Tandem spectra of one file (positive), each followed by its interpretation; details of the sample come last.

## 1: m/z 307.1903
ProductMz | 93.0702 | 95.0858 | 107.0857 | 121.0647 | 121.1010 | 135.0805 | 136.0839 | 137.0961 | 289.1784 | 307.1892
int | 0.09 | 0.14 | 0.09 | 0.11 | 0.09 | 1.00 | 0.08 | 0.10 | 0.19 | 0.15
ion | C7H9+ | C7H11+ | C8H11+ | C8H9O+ (loss of C10H18O3) | C9H13+ (loss of C9H14O4) | C9H11O+ (loss of C9H16O3) | - | C9H13O+ (loss of C9H14O3) | - | precursor
Annotation?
Composition C18H27O4+; not identified further. Estimated probability 0.99. Elutes at 4.2 min.

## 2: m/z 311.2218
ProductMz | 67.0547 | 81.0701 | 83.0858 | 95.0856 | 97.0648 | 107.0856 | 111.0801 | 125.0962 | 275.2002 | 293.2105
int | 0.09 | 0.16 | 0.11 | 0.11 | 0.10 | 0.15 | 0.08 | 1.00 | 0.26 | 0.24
ion | C5H7+ | C6H9+ | C6H11+ | C7H11+ | C6H9O+ | C8H11+ | C7H11O+ | C8H13O+ (loss of C10H18O3) | C18H27O2+ (loss of 2 H2O) | C18H29O3+ (loss of H2O)
Best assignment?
Composition C18H31O4+; not identified further. Class: Fatty Acyls. Estimated probability 1.00. Elutes at 3.5 min.

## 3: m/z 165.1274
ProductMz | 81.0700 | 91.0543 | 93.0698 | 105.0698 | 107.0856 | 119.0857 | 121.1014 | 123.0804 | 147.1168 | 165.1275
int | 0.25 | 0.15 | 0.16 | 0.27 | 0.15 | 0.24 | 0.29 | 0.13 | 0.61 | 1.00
ion | C6H9+ (loss of C5H8O) | C7H7+ (loss of C4H10O) | C7H9+ (loss of C4H8O) | C8H9+ (loss of C3H8O) | C8H11+ (loss of C3H6O) | C9H11+ (loss of C2H6O) | C9H13+ (loss of C2H4O) | C8H11O+ (loss of C3H6) | C11H15+ (loss of H2O) | precursor
What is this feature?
Composition C11H17O+; not identified further. Class: Organooxygen compounds. Estimated probability 1.00. Elutes at 4.0 min.

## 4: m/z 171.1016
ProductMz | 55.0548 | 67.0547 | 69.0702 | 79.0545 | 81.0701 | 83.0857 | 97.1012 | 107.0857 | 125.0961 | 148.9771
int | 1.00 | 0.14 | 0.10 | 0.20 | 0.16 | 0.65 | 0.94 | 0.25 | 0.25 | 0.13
ion | C4H7+ (loss of C5H8O3) | C5H7+ (loss of C4H8O3) | C5H9+ (loss of C4H6O3) | C6H7+ (loss of C3H8O3) | C6H9+ (loss of C3H6O3) | C6H11+ (loss of C3H4O3) | C7H13+ (loss of C2H2O3) | C8H11+ (loss of CH2O2 + H2O) | C8H13O+ (loss of CH2O2) | -
Annotation?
Composition C9H15O3+; not identified further. Class: Lactones. Estimated probability 1.00. Elutes at 3.2 min.

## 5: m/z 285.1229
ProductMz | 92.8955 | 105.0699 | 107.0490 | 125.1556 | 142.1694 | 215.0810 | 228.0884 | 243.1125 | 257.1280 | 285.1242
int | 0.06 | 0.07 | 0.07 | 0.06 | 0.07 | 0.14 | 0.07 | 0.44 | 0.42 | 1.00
ion | - | C8H9+ (loss of C8H8N2O3) | C7H7O+ (loss of C9H10N2O2) | - | - | C12H11N2O2+ (loss of C4H6O) | C13H12N2O2+• | C14H15N2O2+ (loss of C2H2O) | C15H17N2O2+ (loss of CO) | precursor
Identity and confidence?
Composition C16H17N2O3+; not identified further. Estimated probability 0.99. Elutes at 3.6 min.

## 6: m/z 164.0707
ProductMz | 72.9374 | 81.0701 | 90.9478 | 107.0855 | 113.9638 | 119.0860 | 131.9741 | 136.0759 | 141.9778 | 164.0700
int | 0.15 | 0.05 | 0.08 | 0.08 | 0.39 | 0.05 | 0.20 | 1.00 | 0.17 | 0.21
ion | - | C6H9+ (loss of C3HNO2) | - | - | - | - | - | C8H10NO+ (loss of CO) | - | precursor
Best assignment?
Composition C9H10NO2+; not identified further. Another ion of the same compound would help confirm this. Estimated probability 0.97. Elutes at 3.5 min.

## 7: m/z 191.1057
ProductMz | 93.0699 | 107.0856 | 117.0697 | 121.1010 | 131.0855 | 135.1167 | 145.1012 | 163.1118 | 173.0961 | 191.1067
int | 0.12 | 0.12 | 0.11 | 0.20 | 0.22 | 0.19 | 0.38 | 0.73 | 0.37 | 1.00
ion | C7H9+ (loss of C5H6O2) | C8H11+ (loss of C4H4O2) | C9H9+ (loss of C3H6O2) | C9H13+ (loss of C3H2O2) | C10H11+ (loss of C2H4O2) | C10H15+ (loss of C2O2) | C11H13+ (loss of CH2O2) | C11H15O+ (loss of CO) | C12H13O+ (loss of H2O) | precursor
Annotation?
Composition C12H15O2+; not identified further. Estimated probability 1.00. Elutes at 3.5 min.
Chance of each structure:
9% CCC=Cc1oc(O)c2c1CCC=C2 as [M+H]+
5% O=C1CC2CCC(=O)C2CC=CCCO1 as [M+H-H2O]+
4% O=C(O)CCCCCCC1=CC=CC1=O as [M+H-H2O]+ (in silico)
82% not listed

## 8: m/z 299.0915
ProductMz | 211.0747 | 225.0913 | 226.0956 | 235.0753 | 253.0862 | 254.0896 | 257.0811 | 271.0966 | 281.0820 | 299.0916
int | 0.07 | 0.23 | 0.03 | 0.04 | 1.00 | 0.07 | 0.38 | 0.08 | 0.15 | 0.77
ion | C14H11O2+ (loss of C3H4O3) | C15H13O2+ (loss of C2H2O3) | - | C16H11O2+ (loss of CH2O2 + H2O) | C16H13O3+ (loss of CH2O2) | - | C15H13O4+ (loss of C2H2O) | C16H15O4+ (loss of CO) | - | precursor
What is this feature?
C17H15O5+; most likely C17H14O5 as [M+H]+. No structure assigned. Estimated probability 0.91. Elutes at 3.2 min.
Chance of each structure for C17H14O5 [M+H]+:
9% Trichoflectin, CC=CC1=CC2=CC(=O)C3(C)OC(=O)C(C(C)=O)=C3C2=CO1
3% 7-hydroxy-3-(4-methoxyphenyl)-7-methylisochromene-6,8-dione, COc1ccc(C2=CC3=CC(=O)C(C)(O)C(=O)C3=CO2)cc1
88% not listed

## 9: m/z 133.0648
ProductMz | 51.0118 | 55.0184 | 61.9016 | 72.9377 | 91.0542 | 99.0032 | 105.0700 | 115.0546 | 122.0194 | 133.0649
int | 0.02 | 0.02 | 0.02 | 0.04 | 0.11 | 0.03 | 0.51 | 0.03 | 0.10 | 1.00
ion | - | C3H3O+ (loss of C6H6) | - | - | C7H7+ (loss of C2H2O) | - | C8H9+ (loss of CO) | C9H7+ (loss of H2O) | - | precursor
Identity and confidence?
Composition C9H9O+; not identified further. Estimated probability 1.00. Elutes at 3.3 min.

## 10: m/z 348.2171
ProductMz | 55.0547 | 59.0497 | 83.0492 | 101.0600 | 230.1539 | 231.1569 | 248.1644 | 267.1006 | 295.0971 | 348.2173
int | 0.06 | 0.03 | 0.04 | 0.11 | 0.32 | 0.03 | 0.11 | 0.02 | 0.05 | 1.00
ion | C4H7+ | C3H7O+ | C5H7O+ | C5H9O2+ | C15H20NO+ (loss of C5H10O3) | - | C15H22NO2+ (loss of C5H8O2) | - | - | precursor
Annotation?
Best ion formula, uncertain: C20H30NO4+. Estimated probability 0.89. Elutes at 3.5 min.

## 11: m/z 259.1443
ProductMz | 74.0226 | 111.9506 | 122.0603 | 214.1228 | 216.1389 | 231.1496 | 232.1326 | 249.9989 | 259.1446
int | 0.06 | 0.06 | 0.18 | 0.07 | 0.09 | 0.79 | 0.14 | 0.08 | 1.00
ion | - | - | C7H8NO+ (loss of C8H11NO) | C14H16NO+ (loss of CH3NO) | C14H18NO+ (loss of HNCO) | C14H19N2O+ (loss of CO) | C14H18NO2+ (loss of HCN) | - | precursor
Which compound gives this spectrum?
Composition C15H19N2O2+; not identified further. Estimated probability 1.00. Elutes at 3.9 min.

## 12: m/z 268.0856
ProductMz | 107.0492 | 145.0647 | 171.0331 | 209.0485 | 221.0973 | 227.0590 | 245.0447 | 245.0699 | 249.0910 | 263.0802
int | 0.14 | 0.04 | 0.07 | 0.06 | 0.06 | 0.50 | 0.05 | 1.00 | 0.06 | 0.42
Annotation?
No annotation. Elutes at 3.2 min.

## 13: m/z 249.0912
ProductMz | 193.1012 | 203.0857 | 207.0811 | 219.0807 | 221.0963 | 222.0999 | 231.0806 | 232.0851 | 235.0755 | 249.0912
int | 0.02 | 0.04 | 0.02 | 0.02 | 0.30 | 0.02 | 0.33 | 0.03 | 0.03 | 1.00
ion | C15H13+ (loss of C2O2) | C16H11+ (loss of CH2O2) | C15H11O+ (loss of C2H2O) | C16H11O+ (loss of CH2O) | C16H13O+ (loss of CO) | - | C17H11O+ (loss of H2O) | - | C16H11O2+ (loss of CH2) | precursor
What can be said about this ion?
Composition C17H13O2+; not identified further. Estimated probability 1.00. Elutes at 3.3 min.

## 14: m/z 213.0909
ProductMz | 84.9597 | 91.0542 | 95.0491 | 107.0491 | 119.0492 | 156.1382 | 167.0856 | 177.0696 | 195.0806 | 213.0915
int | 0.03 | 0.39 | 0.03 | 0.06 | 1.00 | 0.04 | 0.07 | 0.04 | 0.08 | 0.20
ion | - | C7H7+ (loss of C7H6O2) | - | C7H7O+ (loss of C7H6O) | C8H7O+ (loss of C6H6O) | - | C13H11+ (loss of CH2O2) | - | C14H11O+ (loss of H2O) | precursor
Best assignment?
Composition C14H13O2+; not identified further. Class: Stilbenes. Estimated probability 1.00. Elutes at 3.6 min.

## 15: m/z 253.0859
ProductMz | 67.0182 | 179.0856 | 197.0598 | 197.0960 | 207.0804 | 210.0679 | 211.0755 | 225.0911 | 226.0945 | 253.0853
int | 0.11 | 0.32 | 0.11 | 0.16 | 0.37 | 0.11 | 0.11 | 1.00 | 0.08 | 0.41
ion | C4H3O+ (loss of C12H10O2) | C14H11+ (loss of C2H2O3) | C13H9O2+ (loss of C3H4O) | C14H13O+ (loss of C2O2) | C15H11O+ (loss of CH2O2) | C14H10O2+• | C14H11O2+ (loss of C2H2O) | C15H13O2+ (loss of CO) | - | precursor
What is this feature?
Composition C16H13O3+; not identified further. Estimated probability 1.00. Elutes at 3.2 min.

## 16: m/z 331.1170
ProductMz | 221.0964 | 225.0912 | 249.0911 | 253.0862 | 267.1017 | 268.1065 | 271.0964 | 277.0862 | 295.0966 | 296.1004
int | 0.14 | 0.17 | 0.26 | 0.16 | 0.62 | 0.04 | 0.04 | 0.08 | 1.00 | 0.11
ion | C16H13O+ (loss of C2H6O5) | C15H13O2+ (loss of C3H6O4) | C17H13O2+ (loss of CH6O4) | C16H13O3+ (loss of C2H6O3) | C17H15O3+ (loss of CH2O2 + H2O) | - | C16H15O4+ (loss of C2H4O2) | C18H13O3+ (loss of 3 H2O) | C18H15O4+ (loss of 2 H2O) | -
What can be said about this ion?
C18H19O6+; most likely C18H18O6 as [M+H]+. No structure assigned. Estimated probability 0.91. Elutes at 3.4 min.
Chance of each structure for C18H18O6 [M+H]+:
26% O=C(O)CCc1ccc(O)c(-c2cc(CCC(=O)O)ccc2O)c1
8% O=C(O)CCc1ccc(Oc2cc(CCC(=O)O)ccc2O)cc1
66% not listed

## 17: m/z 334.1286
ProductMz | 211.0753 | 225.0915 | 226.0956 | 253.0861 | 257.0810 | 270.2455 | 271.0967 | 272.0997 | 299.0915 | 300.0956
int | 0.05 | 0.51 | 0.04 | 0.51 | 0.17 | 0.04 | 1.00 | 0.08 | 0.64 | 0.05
ion | C14H11O2+ (loss of C3H9NO4) | C15H13O2+ (loss of C2H7NO4) | - | C16H13O3+ (loss of CH7NO3) | C15H13O4+ (loss of C2H7NO2) | - | C16H15O4+ (loss of CH5NO2) | - | C17H15O5+ (loss of H2O + NH3) | -
Best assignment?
C17H20NO6+; most likely C17H16O6 as [M+NH4]+. No structure assigned. Estimated probability 0.98. Elutes at 3.2 min.
Chance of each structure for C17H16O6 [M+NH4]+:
20% O=C(O)Cc1cc(Cc2ccc(O)c(CC(=O)O)c2)ccc1O
4% O=C(O)CCc1ccc(O)c(-c2cc(CC(=O)O)ccc2O)c1 (in silico)
76% not listed

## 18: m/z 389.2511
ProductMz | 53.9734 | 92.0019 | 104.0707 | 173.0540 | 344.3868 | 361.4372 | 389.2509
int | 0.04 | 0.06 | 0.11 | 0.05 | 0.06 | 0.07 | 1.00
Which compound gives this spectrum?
Unassigned. Elutes at 3.8 min.

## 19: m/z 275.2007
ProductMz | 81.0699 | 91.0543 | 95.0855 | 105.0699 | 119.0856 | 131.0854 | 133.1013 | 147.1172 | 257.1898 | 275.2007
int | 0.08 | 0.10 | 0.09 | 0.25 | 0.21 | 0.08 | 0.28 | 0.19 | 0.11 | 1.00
ion | C6H9+ (loss of C12H18O2) | C7H7+ (loss of C11H20O2) | C7H11+ (loss of C11H16O2) | C8H9+ (loss of C10H18O2) | C9H11+ (loss of C9H16O2) | C10H11+ (loss of C8H16O2) | C10H13+ (loss of C8H14O2) | C11H15+ (loss of C7H12O2) | C18H25O+ (loss of H2O) | precursor
Which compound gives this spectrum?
Composition C18H27O2+; not identified further. Class: Fatty Acyls. Estimated probability 1.00. Elutes at 3.9 min.

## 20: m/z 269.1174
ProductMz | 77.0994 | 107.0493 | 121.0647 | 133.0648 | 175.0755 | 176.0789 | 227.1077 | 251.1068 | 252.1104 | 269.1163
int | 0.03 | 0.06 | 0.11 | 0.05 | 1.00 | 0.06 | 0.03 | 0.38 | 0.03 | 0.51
ion | - | C7H7O+ (loss of C10H10O2) | C8H9O+ (loss of C9H8O2) | C9H9O+ (loss of C8H8O2) | C11H11O2+ (loss of C6H6O) | - | - | C17H15O2+ (loss of H2O) | - | precursor
Identity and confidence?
Composition C17H17O3+; not identified further. Estimated probability 1.00. Elutes at 4.0 min.

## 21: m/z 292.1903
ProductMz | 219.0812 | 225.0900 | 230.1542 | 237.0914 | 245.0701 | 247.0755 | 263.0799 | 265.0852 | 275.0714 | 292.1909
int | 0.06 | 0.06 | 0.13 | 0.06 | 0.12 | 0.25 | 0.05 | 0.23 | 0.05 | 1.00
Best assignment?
Not annotated. Elutes at 3.2 min.

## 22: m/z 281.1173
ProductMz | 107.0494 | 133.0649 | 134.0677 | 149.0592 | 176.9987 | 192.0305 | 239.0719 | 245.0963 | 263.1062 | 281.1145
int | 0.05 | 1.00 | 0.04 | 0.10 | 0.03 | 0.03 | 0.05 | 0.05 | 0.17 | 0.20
ion | C7H7O+ (loss of C11H10O2) | C9H9O+ (loss of C9H8O2) | - | C9H9O2+ (loss of C9H8O) | - | - | - | C18H13O+ (loss of 2 H2O) | C18H15O2+ (loss of H2O) | precursor
What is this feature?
Composition C18H17O3+; not identified further. Class: Furanoid lignans. Estimated probability 0.98. Elutes at 4.2 min.
Chance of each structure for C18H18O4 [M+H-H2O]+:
30% Enterolactone, O=C1OCC(Cc2cccc(O)c2)C1Cc1cccc(O)c1
70% not listed

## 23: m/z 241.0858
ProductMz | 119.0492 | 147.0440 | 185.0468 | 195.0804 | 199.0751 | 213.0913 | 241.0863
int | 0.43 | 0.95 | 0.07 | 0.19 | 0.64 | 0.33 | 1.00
ion | C8H7O+ (loss of C7H6O2) | C9H7O2+ (loss of C6H6O) | - | C14H11O+ (loss of CH2O2) | C13H11O2+ (loss of C2H2O) | C14H13O2+ (loss of CO) | precursor
What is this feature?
C15H13O3+; most likely C15H12O3 as [M+H]+. No structure assigned. Estimated probability 0.79. Elutes at 3.6 min.
Chance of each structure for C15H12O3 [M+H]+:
6% 2,3-bis(4-hydroxyphenyl)prop-2-enal, O=CC(=Cc1ccc(O)cc1)c1ccc(O)cc1
3% 3,3-bis(4-hydroxyphenyl)prop-2-enal, O=CC=C(c1ccc(O)cc1)c1ccc(O)cc1
3% 3-(4-hydroxyphenyl)-1H-isochromen-7-ol, Oc1ccc(C2=Cc3ccc(O)cc3CO2)cc1
88% not listed

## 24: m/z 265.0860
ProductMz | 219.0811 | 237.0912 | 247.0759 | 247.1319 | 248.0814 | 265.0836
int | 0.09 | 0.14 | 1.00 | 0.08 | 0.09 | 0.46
ion | C16H11O+ (loss of CH2O2) | C16H13O2+ (loss of CO) | C17H11O2+ (loss of H2O) | - | - | precursor
Which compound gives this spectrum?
Composition C17H13O3+; not identified further. Estimated probability 1.00. Elutes at 3.2 min.

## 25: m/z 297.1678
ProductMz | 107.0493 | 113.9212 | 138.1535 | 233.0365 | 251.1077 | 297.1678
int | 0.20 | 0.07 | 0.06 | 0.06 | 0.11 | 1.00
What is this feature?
Unknown. Elutes at 3.8 min.

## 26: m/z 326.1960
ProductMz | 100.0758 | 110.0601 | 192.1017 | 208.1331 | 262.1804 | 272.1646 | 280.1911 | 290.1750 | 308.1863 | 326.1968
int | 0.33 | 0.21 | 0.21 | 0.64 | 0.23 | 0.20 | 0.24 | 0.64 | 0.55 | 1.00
ion | C5H10NO+ | C6H8NO+ | C11H14NO2+ (loss of C6H14O3) | C12H18NO2+ (loss of C5H10O3) | C16H24NO2+ (loss of CH2O2 + H2O) | C17H22NO2+ (loss of 3 H2O) | C16H26NO3+ (loss of CH2O2) | C17H24NO3+ (loss of 2 H2O) | C17H26NO4+ (loss of H2O) | precursor
Identity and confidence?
Composition C17H28NO5+; not identified further. Estimated probability 0.99. Elutes at 3.4 min.

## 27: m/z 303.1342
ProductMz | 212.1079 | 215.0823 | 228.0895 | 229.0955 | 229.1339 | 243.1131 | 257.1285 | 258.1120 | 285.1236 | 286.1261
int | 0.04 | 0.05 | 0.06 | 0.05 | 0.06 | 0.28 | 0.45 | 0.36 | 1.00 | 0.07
ion | - | C12H11N2O2+ (loss of C4H8O2) | - | - | C14H17N2O+ (loss of C2H2O3) | C14H15N2O2+ (loss of C2H4O2) | C15H17N2O2+ (loss of CH2O2) | C15H16NO3+ (loss of CH3NO) | C16H17N2O3+ (loss of H2O) | -
What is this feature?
C16H19N2O4+; most likely C16H18N2O4 as [M+H]+. No structure assigned. Estimated probability 0.95. Elutes at 3.2 min.
Chance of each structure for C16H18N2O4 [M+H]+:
38% C=CC1=C(C)C(=CC2=C(C)C(CCC(=O)O)C(=O)N2)NC1=O
35% C=CC1=C(C)C(=O)NC1=CC1=C(C)C(CCC(=O)O)C(=O)N1
27% not listed

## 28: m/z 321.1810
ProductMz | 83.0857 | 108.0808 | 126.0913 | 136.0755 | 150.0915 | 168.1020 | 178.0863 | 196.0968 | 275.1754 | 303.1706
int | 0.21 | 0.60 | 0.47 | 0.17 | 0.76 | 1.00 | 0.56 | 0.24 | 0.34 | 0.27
ion | C6H11+ | C7H10N+ | C7H12NO+ (loss of C10H13NO3) | C8H10NO+ (loss of C9H15NO3) | C9H12NO+ (loss of C8H13NO3) | C9H14NO2+ (loss of C8H11NO2) | C10H12NO2+ (loss of C7H13NO2) | C10H14NO3+ (loss of C7H11NO) | C16H23N2O2+ (loss of CH2O2) | C17H23N2O3+ (loss of H2O)
Annotation?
C17H25N2O4+; most likely C17H24N2O4 as [M+H]+. No structure assigned. Estimated probability 0.92. Elutes at 3.7 min.

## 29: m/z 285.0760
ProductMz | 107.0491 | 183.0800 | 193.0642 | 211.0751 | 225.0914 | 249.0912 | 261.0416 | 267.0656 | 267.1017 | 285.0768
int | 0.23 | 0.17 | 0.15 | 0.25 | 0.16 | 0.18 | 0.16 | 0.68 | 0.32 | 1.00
ion | C7H7O+ (loss of C9H6O4) | C13H11O+ (loss of C3H2O4) | C14H9O+ (loss of C2H4O4) | C14H11O2+ (loss of C2H2O3) | - | - | - | C16H11O4+ (loss of H2O) | - | precursor
Best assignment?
Composition C16H13O5+; not identified further. Estimated probability 1.00. Elutes at 3.2 min.
Chance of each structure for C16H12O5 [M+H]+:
15% brazilein, O=C1C=C2CC3(O)COc4cc(O)ccc4C3=C2C=C1O
85% not listed

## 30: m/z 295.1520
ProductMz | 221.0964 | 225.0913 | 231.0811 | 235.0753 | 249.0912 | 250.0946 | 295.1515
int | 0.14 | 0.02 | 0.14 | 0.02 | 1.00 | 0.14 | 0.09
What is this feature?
Unassigned. Elutes at 3.3 min.

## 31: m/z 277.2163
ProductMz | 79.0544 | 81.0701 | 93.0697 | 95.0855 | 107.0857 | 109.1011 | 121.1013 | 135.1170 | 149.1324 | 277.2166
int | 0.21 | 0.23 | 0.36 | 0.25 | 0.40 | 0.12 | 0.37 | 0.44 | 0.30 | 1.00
ion | C6H7+ (loss of C12H22O2) | C6H9+ (loss of C12H20O2) | C7H9+ (loss of C11H20O2) | C7H11+ (loss of C11H18O2) | C8H11+ (loss of C10H18O2) | C8H13+ (loss of C10H16O2) | C9H13+ (loss of C9H16O2) | C10H15+ (loss of C8H14O2) | C11H17+ (loss of C7H12O2) | precursor
What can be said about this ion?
Composition C18H29O2+; not identified further. Class: Fatty Acyls. Estimated probability 1.00. Elutes at 3.7 min.

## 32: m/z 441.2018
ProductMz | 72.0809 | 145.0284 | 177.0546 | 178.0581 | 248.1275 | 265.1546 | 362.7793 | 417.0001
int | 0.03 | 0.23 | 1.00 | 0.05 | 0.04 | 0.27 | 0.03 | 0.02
ion | - | C9H5O2+ | C10H9O3+ | - | C14H18NO3+ (loss of C10H11NO3) | C14H21N2O3+ (loss of C10H8O3) | - | -
Which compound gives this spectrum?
C24H28N2O6, [M+H]+: Diferuloyl putrescine or an isomer (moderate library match). COc1cc(C=CC(=O)NCCCCNC(=O)C=Cc2ccc(O)c(OC)c2)ccc1O. (Phenols). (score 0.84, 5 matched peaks). Elutes at 3.7 min.

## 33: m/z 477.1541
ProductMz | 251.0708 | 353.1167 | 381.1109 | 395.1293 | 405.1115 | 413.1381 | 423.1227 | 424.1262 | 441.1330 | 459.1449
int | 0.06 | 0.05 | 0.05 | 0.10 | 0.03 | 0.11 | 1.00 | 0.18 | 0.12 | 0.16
ion | C16H11O3+ | C24H17O3+ (loss of C3H8O5) | - | - | - | C26H21O5+ (loss of CH2O2 + H2O) | C27H19O5+ (loss of 3 H2O) | - | C27H21O6+ (loss of 2 H2O) | C27H23O7+ (loss of H2O)
What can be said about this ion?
C27H25O8+; most likely C27H24O8 as [M+H]+. No structure assigned. Estimated probability 0.90. Elutes at 3.6 min.

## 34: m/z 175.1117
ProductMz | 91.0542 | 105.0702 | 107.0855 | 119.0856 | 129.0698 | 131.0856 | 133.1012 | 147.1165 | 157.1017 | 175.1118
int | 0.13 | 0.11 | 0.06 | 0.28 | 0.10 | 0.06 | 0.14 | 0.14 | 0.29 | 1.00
ion | C7H7+ (loss of C5H8O) | C8H9+ (loss of C4H6O) | C8H11+ (loss of C4H4O) | C9H11+ (loss of C3H4O) | C10H9+ (loss of C2H6O) | C10H11+ (loss of C2H4O) | C10H13+ (loss of C2H2O) | C11H15+ (loss of CO) | C12H13+ (loss of H2O) | precursor
What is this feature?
Composition C12H15O+; not identified further. Estimated probability 1.00. Elutes at 4.0 min.

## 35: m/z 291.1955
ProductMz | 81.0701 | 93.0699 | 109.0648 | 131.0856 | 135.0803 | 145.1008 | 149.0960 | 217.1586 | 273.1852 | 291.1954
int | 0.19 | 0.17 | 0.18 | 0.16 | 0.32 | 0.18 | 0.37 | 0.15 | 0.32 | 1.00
ion | C6H9+ | C7H9+ (loss of C11H18O3) | C7H9O+ (loss of C11H18O2) | C10H11+ (loss of C8H16O3) | C9H11O+ (loss of C9H16O2) | C11H13+ (loss of C7H14O3) | C10H13O+ (loss of C8H14O2) | - | C18H25O2+ (loss of H2O) | precursor
Best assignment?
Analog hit: FA 18:4;O | [M+H]+ | delta -2.0157 | -H2. So [M+H]+ of C18H26O3. Probably two fewer hydrogens (one more ring or double bond); the site is not known. The link is tentative. Elutes at 3.8 min.

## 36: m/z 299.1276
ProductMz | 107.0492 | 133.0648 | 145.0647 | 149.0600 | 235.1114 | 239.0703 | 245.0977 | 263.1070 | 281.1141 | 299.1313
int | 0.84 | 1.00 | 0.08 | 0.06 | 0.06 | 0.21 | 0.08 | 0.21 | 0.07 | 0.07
ion | C7H7O+ (*Cc1cccc(O)c1) | C9H9O+ (loss of C9H10O3) | C10H9O+ (loss of C8H10O3) | C9H9O2+ (loss of C9H10O2) | C17H15O+ (loss of CH2O2 + H2O) | - | - | C18H15O2+ (loss of 2 H2O) | - | precursor
Annotation?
Putatively Enterolactone (C18H18O4, [M+H]+): c1cc(O)cc(CC2COC(=O)C2Cc2cccc(O)c2)c1. (Furanoid lignans). Elutes at 4.2 min.

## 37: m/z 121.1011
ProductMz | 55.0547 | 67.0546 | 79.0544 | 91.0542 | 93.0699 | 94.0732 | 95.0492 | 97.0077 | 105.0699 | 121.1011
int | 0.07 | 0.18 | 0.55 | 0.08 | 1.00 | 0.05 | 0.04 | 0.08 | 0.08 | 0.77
ion | C4H7+ (loss of C5H6) | C5H7+ (loss of C4H6) | C6H7+ (loss of C3H6) | C7H7+ (loss of C2H6) | C7H9+ (loss of C2H4) | - | - | - | C8H9+ (loss of CH4) | precursor
Identity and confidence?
Composition C9H13+; not identified further. Estimated probability 1.00. Elutes at 3.7 min.

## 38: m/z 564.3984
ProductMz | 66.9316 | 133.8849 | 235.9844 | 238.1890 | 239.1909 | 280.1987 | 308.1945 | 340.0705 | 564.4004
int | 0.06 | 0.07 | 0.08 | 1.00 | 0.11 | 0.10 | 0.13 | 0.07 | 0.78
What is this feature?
Unassigned. Elutes at 4.2 min.

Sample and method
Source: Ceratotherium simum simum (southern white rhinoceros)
MS platform: Q Exactive
Study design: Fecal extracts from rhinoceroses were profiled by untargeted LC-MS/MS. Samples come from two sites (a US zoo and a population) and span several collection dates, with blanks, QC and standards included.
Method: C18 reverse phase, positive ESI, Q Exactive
Latitude and longitude as deposited: 32.88 N, 117.23 W
Material: feces
Health: healthy
Extract: methanol-water (1:1)
Sex: female
Setting: zoo
Project: SD Zoo - Rhino fecal samples 2019
Keywords: Rhino, fecal
